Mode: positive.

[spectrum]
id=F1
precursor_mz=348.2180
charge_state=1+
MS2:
[81.070,1.6], [95.086,2.6], [107.086,2.4], [126.022,1.9], [133.101,1.7], [143.070,4.6] C7H11O3+, [143.086,2.9], [161.096,3.2], [173.096,3.8], [185.096,1.5]
[187.112,3.2], [193.102,1.6], [197.096,2.7], [199.111,1.7], [202.094,2.3], [207.117,1.9], [209.133,8.2], [211.112,22.0], [211.148,1.9], [221.133,1.3]
[225.128,2.7], [249.164,11.5] C19H21+ loss of CH9NO4, [267.175,100.0] C19H23O+ loss of CH7NO3, [285.185,24.1] C19H25O2+ loss of CH5NO2, [295.169,3.0], [313.180,12.8] C20H25O3+ loss of H2O + NH3, [330.177,2.9], [331.191,31.9] C20H27O4+ loss of NH3
Call: Likely formula C20H26O4 ([M+NH4]+, ion C20H30NO4+). Observed at 3.2 min.
Possible structures for C20H26O4 [M+NH4]+ (probability): C=C(CO)c1ccc2c(c1)C(O)CC1C(C)(C(=O)O)CCCC21C 7% | 15-Hydroxy-7-oxodehydroabietic acid, CC(C)(O)c1ccc2c(c1)C(=O)CC1C(C)(C(=O)O)CCCC21C 3% | other 90%

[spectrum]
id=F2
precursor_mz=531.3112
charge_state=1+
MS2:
[85.065,4.6], [109.102,4.4] C8H13+, [119.086,4.5] C9H11+, [121.101,4.9] C9H13+, [126.022,93.0] C2H8NO3S+, [133.101,5.8] C10H13+, [147.117,4.8] C11H15+, [159.117,6.7] C12H15+, [171.117,6.5] C13H15+, [173.133,11.1] C13H17+
[191.081,4.4], [197.133,6.1], [208.064,13.0], [211.148,8.1] C16H19+, [215.143,10.0] C15H19O+, [229.159,8.3] C16H21O+, [233.154,4.3], [247.171,5.1] C16H23O2+, [260.148,5.7], [307.242,5.7]
[317.228,15.2], [335.237,48.5], [353.248,46.8], [371.258,6.4] C24H35O3+, [406.151,16.7], [460.252,35.0] C26H38NO4S+ loss of H9NO3, [478.263,100.0] C26H40NO5S+ loss of 2 H2O + NH3, [496.274,46.9] C26H42NO6S+ loss of H2O + NH3
Call: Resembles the [M+NH4]+ spectrum of a known compound (CC(CCC(=O)O)C1CCC2C3C(O)CC4CC(NCCS(=O)(=O)O)CCC4(C)C3CCC12C, m/z 517.3306); the precursor differs by +O -H2. Formula C26H43NO7S, [M+NH4]+. The scaffold is a hypothesis. Observed at 3.2 min.

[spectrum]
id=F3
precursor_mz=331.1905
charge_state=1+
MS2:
[81.070,6.3] C6H9+, [93.070,4.1] C7H9+, [95.086,5.0] C7H11+, [105.070,3.2], [107.086,5.8] C8H11+, [109.101,3.0], [121.102,3.7], [145.065,4.0], [147.081,5.3] C10H11O+, [160.097,5.6]
[161.096,5.0] C11H13O+, [163.075,8.5] C10H11O2+, [169.101,3.7], [173.096,6.8] C12H13O+, [183.118,3.0], [187.112,4.4] C13H15O+, [197.097,3.8], [205.122,3.0], [209.133,11.0] C16H17+, [211.112,37.7] C15H15O+
[211.149,5.4] C16H19+, [225.128,6.0] C16H17O+, [249.164,8.7] C19H21+ loss of CH6O4, [267.175,100.0] C19H23O+ loss of CH2O2 + H2O, [285.185,40.1] C19H25O2+ loss of CH2O2, [295.170,5.7] C20H23O2+ loss of 2 H2O, [313.181,14.0] C20H25O3+ loss of H2O, [331.191,26.0] precursor
Call: Ion formula C20H27O4+; adduct and structure open. Observed at 3.2 min.

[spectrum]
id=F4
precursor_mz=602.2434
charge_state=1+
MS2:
[125.097,1.0], [148.004,94.6], [215.129,1.3], [217.134,1.3], [360.267,1.2], [361.250,6.3], [467.285,2.5], [486.265,100.0], [504.276,48.0] C26H43NNaO5S+ loss of H2O4S, [522.284,5.9] C26H45NNaO6S+ loss of SO3
[522.980,1.1]
Call: Level 3: C26H45NO9S2 | [M+Na]+ | CC(CCC(=O)NCCS(=O)(=O)O)C1CCC2C3CCC4CC(OS(=O)(=O)O)CCC4(C)C3CC(O)C12C or isomer The isomer CC(CCC(=O)NCCS(=O)(=O)O)C1CCC2C3C(O)CC4CC(OS(=O)(=O)O)CCC4(C)C3CCC12C fits about as well. Observed at 3.3 min.

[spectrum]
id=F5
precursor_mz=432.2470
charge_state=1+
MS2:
[81.070,1.0], [83.086,1.0], [95.086,1.6] C7H11+, [107.086,1.8] C8H11+, [121.101,1.3], [135.117,1.0], [147.117,1.1], [154.112,1.0], [159.117,1.3], [163.113,1.2]
[187.111,1.1], [236.126,16.8] C11H19NNaO3+, [240.105,2.8], [258.115,1.4], [289.189,14.2] C15H26N2NaO2+, [293.211,1.7] C18H29O3+, [304.123,1.4], [305.174,1.2], [307.100,1.9], [315.194,1.1]
[317.214,1.2], [333.207,1.1], [335.194,37.0] C16H28N2NaO4+ loss of C5H7NO, [396.223,1.3], [404.255,1.1], [406.105,1.0], [414.233,3.3], [432.247,100.0] precursor
Call: Likely formula C21H35N3O5 ([M+Na]+, ion C21H35N3NaO5+). Class: Carboxylic acids and derivatives. Another ion of the same compound would help confirm this. Observed at 3.3 min.

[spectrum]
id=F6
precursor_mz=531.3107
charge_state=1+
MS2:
[85.066,2.1], [126.022,25.2] C2H8NO3S+, [157.102,2.8], [159.117,2.0], [183.116,2.9], [185.133,2.0], [197.133,2.5], [199.148,5.0] C15H19+, [208.064,14.2] C7H14NO4S+, [209.132,5.6]
[211.149,2.1], [223.148,3.1], [225.163,3.7], [227.143,13.1] C16H19O+, [229.159,3.3], [235.148,11.2], [243.175,2.0], [253.159,13.5], [261.164,2.6], [317.227,24.5]
[335.237,80.3], [353.248,13.8], [378.173,5.8], [434.226,4.6], [460.252,59.6] C26H38NO4S+ loss of H9NO3, [478.263,100.0] C26H40NO5S+ loss of 2 H2O + NH3, [496.273,19.1] C26H42NO6S+ loss of H2O + NH3, [514.284,24.2] C26H44NO7S+ loss of NH3
Call: Likely formula C26H43NO7S ([M+NH4]+, ion C26H47N2O7S+). Observed at 3.3 min.
Possible structures for C26H43NO7S [M+NH4]+ (probability): 7-oxo-taurodeoxycholate, CC(CCC(=O)NCCS(=O)(=O)O)C1CCC2C3C(=O)CC4CC(O)CCC4(C)C3CC(O)C12C 44% | other 56%

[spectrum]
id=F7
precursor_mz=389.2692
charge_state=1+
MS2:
[81.070,4.9] C6H9+, [93.070,3.9], [95.086,21.9] C7H11+, [101.060,5.5] C5H9O2+, [105.070,4.6] C8H9+, [131.086,4.3] C10H11+, [143.086,3.9], [145.101,6.3] C11H13+, [157.101,8.8] C12H13+, [159.117,6.0] C12H15+
[185.133,5.0] C14H17+, [197.132,5.9] C15H17+, [199.148,4.2] C15H19+, [209.133,4.9] C16H17+, [211.148,18.8] C16H19+, [223.149,7.6], [229.159,4.4] C16H21O+, [252.188,13.6] C19H24+•, [253.160,7.7], [253.195,8.9] C19H25+
[270.198,17.1] C19H26O+•, [271.170,6.7] C18H23O2+, [271.206,6.0] C19H27O+, [317.227,7.5] C24H29+ loss of H8O4, [335.237,32.2] C24H31O+ loss of 3 H2O, [353.248,100.0] C24H33O2+ loss of 2 H2O, [371.259,68.5] C24H35O3+ loss of H2O, [389.269,8.8] precursor
Call: Ion formula C24H37O4+; adduct and structure open. Class: Steroids and steroid derivatives. Observed at 3.3 min.

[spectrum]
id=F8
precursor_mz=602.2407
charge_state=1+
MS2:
[86.097,1.4], [148.004,100.0], [191.069,1.4], [217.134,1.7], [300.913,1.2], [307.079,1.4], [326.922,1.3], [338.277,1.5], [361.211,1.3], [361.251,6.6]
[467.284,2.5], [483.150,1.4], [486.265,96.4], [504.276,51.8] C26H43NNaO5S+ loss of H2O4S, [522.285,4.5] C26H45NNaO6S+ loss of SO3, [531.608,1.4]
Call: C26H45NO9S2, [M+Na]+: CC(CCC(=O)NCCS(=O)(=O)O)C1CCC2C3CCC4CC(OS(=O)(=O)O)CCC4(C)C3CC(O)C12C or an isomer (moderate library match). Ambiguous: CC(CCC(=O)NCCS(=O)(=O)O)C1CCC2C3C(O)CC4CC(OS(=O)(=O)O)CCC4(C)C3CCC12C fits too. Observed at 3.3 min.

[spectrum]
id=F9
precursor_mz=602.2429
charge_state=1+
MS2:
[78.927,1.5], [148.004,96.8], [159.974,1.7], [172.155,1.7], [355.264,2.0], [361.251,5.4], [467.278,2.5] C24H44NaO5S+, [486.266,100.0], [504.276,55.0] C26H43NNaO5S+ loss of H2O4S, [522.286,6.3] C26H45NNaO6S+ loss of SO3
Call: Level 3: C26H45NO9S2 | [M+Na]+ | CC(CCC(=O)NCCS(=O)(=O)O)C1CCC2C3CCC4CC(OS(=O)(=O)O)CCC4(C)C3CC(O)C12C or isomer The isomer CC(CCC(=O)NCCS(=O)(=O)O)C1CCC2C3C(O)CC4CC(OS(=O)(=O)O)CCC4(C)C3CCC12C fits about as well. Observed at 3.4 min.

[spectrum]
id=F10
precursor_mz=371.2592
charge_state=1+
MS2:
[81.070,8.5] C6H9+, [95.086,16.2] C7H11+, [105.070,9.7] C8H9+, [107.086,8.9] C8H11+, [109.101,8.2] C8H13+, [119.086,13.5] C9H11+, [121.101,12.9] C9H13+, [123.080,14.4] C8H11O+, [131.086,8.3] C10H11+, [133.101,16.2] C10H13+
[135.117,8.3] C10H15+, [143.086,8.1] C11H11+, [147.117,10.0] C11H15+, [157.101,11.1] C12H13+, [159.117,14.3] C12H15+, [183.118,9.8] C14H15+, [197.133,8.9] C15H17+, [199.149,8.5] C15H19+, [211.148,19.9] C16H19+, [225.164,12.8] C17H21+
[229.159,20.1] C16H21O+, [243.175,14.3] C17H23O+, [261.186,16.7] C17H25O2+, [317.224,7.9], [335.239,27.3] C24H31O+ loss of 2 H2O, [339.132,32.4], [353.248,100.0] C24H33O2+ loss of H2O, [371.259,78.4] precursor
Call: Ion formula C24H35O3+; adduct and structure open. Class: Steroids and steroid derivatives. Observed at 3.4 min.

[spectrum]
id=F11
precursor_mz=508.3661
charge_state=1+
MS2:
[81.070,2.4], [93.070,1.4], [95.086,1.6], [100.076,100.0] C5H10NO+, [101.060,7.4] C5H9O2+, [105.070,1.7], [107.086,2.4], [118.086,18.5] C5H12NO2+, [126.022,2.7], [145.101,1.5]
[147.117,2.7], [157.102,1.6], [159.117,3.2], [161.133,5.5] C12H17+, [173.133,1.9], [174.092,4.2] C11H12NO+, [185.133,1.6], [199.147,2.3], [200.128,3.5], [213.164,1.5]
[319.242,3.5], [337.252,6.3], [355.263,1.7], [454.332,12.1] C29H44NO3+ loss of 3 H2O, [472.342,25.8] C29H46NO4+ loss of 2 H2O, [490.353,6.6] C29H48NO5+ loss of H2O, [493.235,3.0], [508.364,1.9] precursor
Call: Likely formula C29H49NO6 ([M+H]+, ion C29H50NO6+). Observed at 3.5 min.

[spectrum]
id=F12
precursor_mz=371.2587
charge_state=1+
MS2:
[81.070,11.5] C6H9+, [93.070,11.2] C7H9+, [95.086,14.9] C7H11+, [101.060,8.8] C5H9O2+, [105.070,11.2] C8H9+, [107.086,12.2] C8H11+, [109.101,10.7] C8H13+, [119.086,12.5] C9H11+, [121.102,9.3] C9H13+, [131.086,7.3] C10H11+
[133.102,9.4] C10H13+, [135.117,8.2] C10H15+, [145.101,12.6] C11H13+, [147.117,14.0] C11H15+, [157.101,16.3] C12H13+, [159.117,13.2] C12H15+, [183.117,8.0] C14H15+, [197.133,8.1] C15H17+, [211.148,7.4] C16H19+, [213.165,7.3]
[225.164,7.6] C17H21+, [229.160,7.7] C16H21O+, [259.169,7.3] C17H23O2+, [299.201,7.9] C20H27O2+ loss of C4H8O, [311.200,8.0] C21H27O2+ loss of C3H8O, [335.237,27.2] C24H31O+ loss of 2 H2O, [353.248,99.5] C24H33O2+ loss of H2O, [371.260,100.0] precursor
Call: Ion formula C24H35O3+; adduct and structure open. Observed at 3.5 min.

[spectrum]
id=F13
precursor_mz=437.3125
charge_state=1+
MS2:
[88.076,100.0] C4H10NO+, [114.055,2.0], [131.082,3.5], [307.238,1.3], [350.244,44.0] C19H32N3O3+ loss of C4H9NO, [437.312,12.2] precursor
Call: Likely formula C23H40N4O4 ([M+H]+, ion C23H41N4O4+). Observed at 3.6 min.
Possible structures for C23H40N4O4 [M+H]+ (probability): O=C(NC1CCC(CC2CCC(NC(=O)N3CCOCC3)CC2)CC1)N1CCOCC1 (in silico) 22% | other 78%

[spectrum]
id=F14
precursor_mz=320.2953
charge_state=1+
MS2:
[91.054,33.2] C7H7+, [97.101,0.6], [107.049,1.2], [116.070,0.6], [136.112,2.6] C9H14N+, [210.222,0.7], [212.237,0.9], [228.233,18.9] C14H30NO+ loss of C7H8, [320.295,100.0] precursor
Call: Likely formula C21H38NO ([M]+, ion C21H38NO+). Observed at 3.6 min.
Possible structures for C21H38NO [M]+ (probability): benzyl-(12-hydroxydodecyl)-dimethylazanium, C[N+](C)(CCCCCCCCCCCCO)Cc1ccccc1 48% | benzyl-(2-hydroxydodecyl)-dimethylazanium, CCCCCCCCCCC(O)C[N+](C)(C)Cc1ccccc1 12% | benzyl-(11-hydroxydodecyl)-dimethylazanium, CC(O)CCCCCCCCCC[N+](C)(C)Cc1ccccc1 10% | other 30%

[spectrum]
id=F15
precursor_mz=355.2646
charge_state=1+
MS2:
[81.070,5.7] C6H9+, [93.070,4.9] C7H9+, [95.086,6.5] C7H11+, [105.070,7.4] C8H9+, [107.086,7.7] C8H11+, [109.101,3.2] C8H13+, [119.086,6.2] C9H11+, [121.101,4.6] C9H13+, [131.086,4.5] C10H11+, [133.101,7.3] C10H13+
[135.117,3.6] C10H15+, [145.101,8.9] C11H13+, [147.117,5.9] C11H15+, [157.101,3.8] C12H13+, [159.117,10.1] C12H15+, [161.133,4.7] C12H17+, [171.117,3.5] C13H15+, [173.133,4.6] C13H17+, [185.133,4.0] C14H17+, [199.148,6.1] C15H19+
[213.164,12.9] C16H21+, [215.180,3.5] C16H23+, [227.179,6.9] C17H23+, [241.195,7.3] C18H25+, [245.153,4.4] C16H21O2+, [319.243,4.6] C24H31+ loss of 2 H2O, [337.253,4.9] C24H33O+ loss of H2O, [355.264,100.0] precursor
Call: Ion formula C24H35O2+; adduct and structure open. Observed at 3.6 min.

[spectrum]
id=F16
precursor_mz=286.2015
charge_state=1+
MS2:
[81.070,4.1] C6H9+, [83.086,2.4] C6H11+, [90.055,100.0] C3H8NO2+, [93.070,1.2] C7H9+, [95.086,8.2] C7H11+, [97.101,1.0] C7H13+, [105.070,1.2], [109.101,3.3] C8H13+, [121.102,2.5] C9H13+, [151.148,3.2]
[161.132,2.7], [179.143,1.1] C12H19O+, [183.175,1.0], [197.154,2.4] C12H21O2+ loss of C3H7NO2, [215.164,8.9], [240.196,2.8] C14H26NO2+ loss of CH2O2, [268.191,10.1] C15H26NO3+ loss of H2O, [286.201,11.1] precursor
Call: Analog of FA 13:1 amide of alanine; mass difference +1.9793, +O -CH2. So [M+H]+ of C15H27NO4. The link is tentative. Observed at 3.6 min.

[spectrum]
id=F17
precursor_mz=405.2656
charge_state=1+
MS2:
[85.065,3.2], [93.070,5.1] C7H9+, [95.086,4.0] C7H11+, [105.070,3.0], [107.086,3.5], [109.101,3.0], [119.086,2.5], [157.101,3.2], [173.096,2.9], [213.128,5.6] C15H17O+
[215.144,3.9], [223.148,3.4], [225.128,2.6], [227.144,6.1] C16H19O+, [239.144,4.2], [241.159,3.9], [245.155,2.7], [253.159,2.7], [279.175,2.6], [305.227,3.2]
[315.212,5.3] C24H27+ loss of H10O5, [323.237,6.7] C23H31O+ loss of CH6O4, [333.221,27.1] C24H29O+ loss of H8O4, [341.248,2.8], [351.233,45.7] C24H31O2+ loss of 3 H2O, [369.243,32.4] C24H33O3+ loss of 2 H2O, [387.254,100.0] C24H35O4+ loss of H2O, [405.265,2.8] precursor
Call: Likely formula C24H36O5 ([M+H]+, ion C24H37O5+). Observed at 3.6 min.
Possible structures for C24H36O5 [M+H]+ (probability): 12alpha-hydroxy-3,7-diketocholanic acid, CC(CCC(=O)O)C1CCC2C3C(=O)CC4CC(=O)CCC4(C)C3CC(O)C12C 15% | 3alpha,12alpha-Dihydroxy-6-oxo-5beta-chol-7-en-24-oic Acid, CC(CCC(=O)O)C1CCC2C3=CC(=O)C4CC(O)CCC4(C)C3CC(O)C21C 9% | 6,7-diketolithocholic acid, CC(CCC(=O)O)C1CCC2C3C(=O)C(=O)C4CC(O)CCC4(C)C3CCC12C 4% | 3alpha-Hydroxy-1,7-dioxo-5beta-cholan-24-oic Acid, CC(CCC(=O)O)C1CCC2C3C(=O)CC4CC(O)CC(=O)C4(C)C3CCC12C 4% | 2beta,3beta-Dihydroxy-6-oxo-5alpha-chol-7-en-24-oic acid, CC(CCC(=O)O)C1CCC2C3=CC(=O)C4CC(O)C(O)CC4(C)C3CCC21C 3% | other 65%

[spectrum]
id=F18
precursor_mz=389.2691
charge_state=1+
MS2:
[81.070,4.1] C6H9+, [95.086,5.6] C7H11+, [105.070,4.4] C8H9+, [107.086,4.5] C8H11+, [121.101,4.5] C9H13+, [143.086,3.8], [145.101,7.3] C11H13+, [157.102,6.2] C12H13+, [159.117,9.7] C12H15+, [183.117,4.6] C14H15+
[185.132,5.0] C14H17+, [197.133,8.3] C15H17+, [199.149,4.9] C15H19+, [211.148,7.4] C16H19+, [225.164,5.9] C17H21+, [227.144,4.7] C16H19O+, [235.149,4.1], [245.154,10.3] C16H21O2+, [253.196,3.8], [259.170,5.6] C17H23O2+
[271.169,7.0] C18H23O2+, [299.201,4.1] C20H27O2+ loss of C4H10O2, [317.228,7.2] C24H29+ loss of H8O4, [335.238,14.8] C24H31O+ loss of 3 H2O, [353.248,100.0] C24H33O2+ loss of 2 H2O, [371.190,4.1], [371.258,47.8] C24H35O3+ loss of H2O, [389.269,7.7] precursor
Call: Ion formula C24H37O4+; adduct and structure open. Observed at 3.7 min.

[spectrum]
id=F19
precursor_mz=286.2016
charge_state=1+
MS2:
[81.070,3.2] C6H9+, [85.065,1.2], [90.055,100.0] C3H8NO2+, [95.086,6.4] C7H11+, [97.101,1.0], [107.086,1.2] C8H11+, [109.101,2.3] C8H13+, [119.086,1.5] C9H11+, [121.101,1.2] C9H13+, [151.148,2.4] C11H19+
[161.133,6.1] C12H17+, [179.143,1.8] C12H19O+, [197.154,1.5], [215.165,5.9], [240.196,1.7] C14H26NO2+ loss of CH2O2, [268.191,11.4] C15H26NO3+ loss of H2O, [286.202,10.6] precursor
Call: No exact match. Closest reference: 3-hydroxydecanoyl alanine, CCCCCCCC(O)CC(=O)NC(C)C(=O)O ([M+H]+ 260.1856), shifted by +26.0157 (+C2H2). So [M+H]+ of C15H27NO4. Most simply C2H2 more (two carbons and a double bond), position undetermined. The formula is firmer than the structure. Observed at 3.7 min.

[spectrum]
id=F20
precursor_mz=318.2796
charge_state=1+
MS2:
[91.054,34.1] C7H7+, [136.112,0.6], [226.217,24.8] C14H28NO+ loss of C7H8, [258.153,0.6], [318.280,100.0] precursor
Call: Ion formula C21H36NO+; adduct and structure open. Observed at 3.8 min.

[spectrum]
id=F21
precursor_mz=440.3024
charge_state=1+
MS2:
[81.070,1.1], [88.076,10.8], [95.086,1.1], [107.086,1.1], [145.101,1.0], [157.102,1.1], [177.054,1.2], [199.148,1.0], [209.133,2.7], [223.148,1.7]
[227.143,2.6], [245.154,2.3], [249.164,1.0], [305.228,1.0], [309.186,1.2], [315.211,3.9], [323.238,1.3], [333.222,9.5], [350.244,2.0], [351.232,17.6] C24H31O2+ loss of H11NO4
[369.243,17.8] C24H33O3+ loss of H9NO3, [387.253,100.0] C24H35O4+ loss of 2 H2O + NH3, [405.265,1.8], [423.274,1.9]
Call: Likely formula C24H38O6 ([M+NH4]+, ion C24H42NO6+). Observed at 3.8 min.

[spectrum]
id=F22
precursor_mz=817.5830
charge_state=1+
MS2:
[81.070,4.1] C6H9+, [95.086,2.3], [105.070,2.4], [107.086,2.3], [109.101,2.6], [121.101,2.5], [133.101,3.1], [135.117,3.6], [145.101,4.2] C11H13+, [147.117,5.3] C11H15+
[149.133,2.6], [159.117,13.4] C12H15+, [161.133,7.6] C12H17+, [173.133,5.3] C13H17+, [175.148,2.9], [181.122,2.4], [185.133,2.5], [193.122,2.6], [199.148,3.4], [207.138,2.5]
[213.164,4.8] C16H21+, [241.195,2.3], [313.217,2.9], [319.242,6.0] C24H31+, [337.253,14.1] C24H33O+, [343.263,3.1], [355.264,100.0] C24H35O2+, [373.274,43.5] C24H37O3+
Call: Ion formula C48H81O10+; adduct and structure open. Observed at 3.8 min.
Possible structures for C24H40O5 [2M+H]+ (probability): Muricholic acid, CC(CCC(=O)O)C1CCC2C3C(O)C(O)C4CC(O)CCC4(C)C3CCC12C 30% | other 70%

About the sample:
Organism or sample type: Mus musculus
Mass spectrometer: Q Exactive
Material: feces
Study: IHCair BSH mouse fecal QE
MassIVE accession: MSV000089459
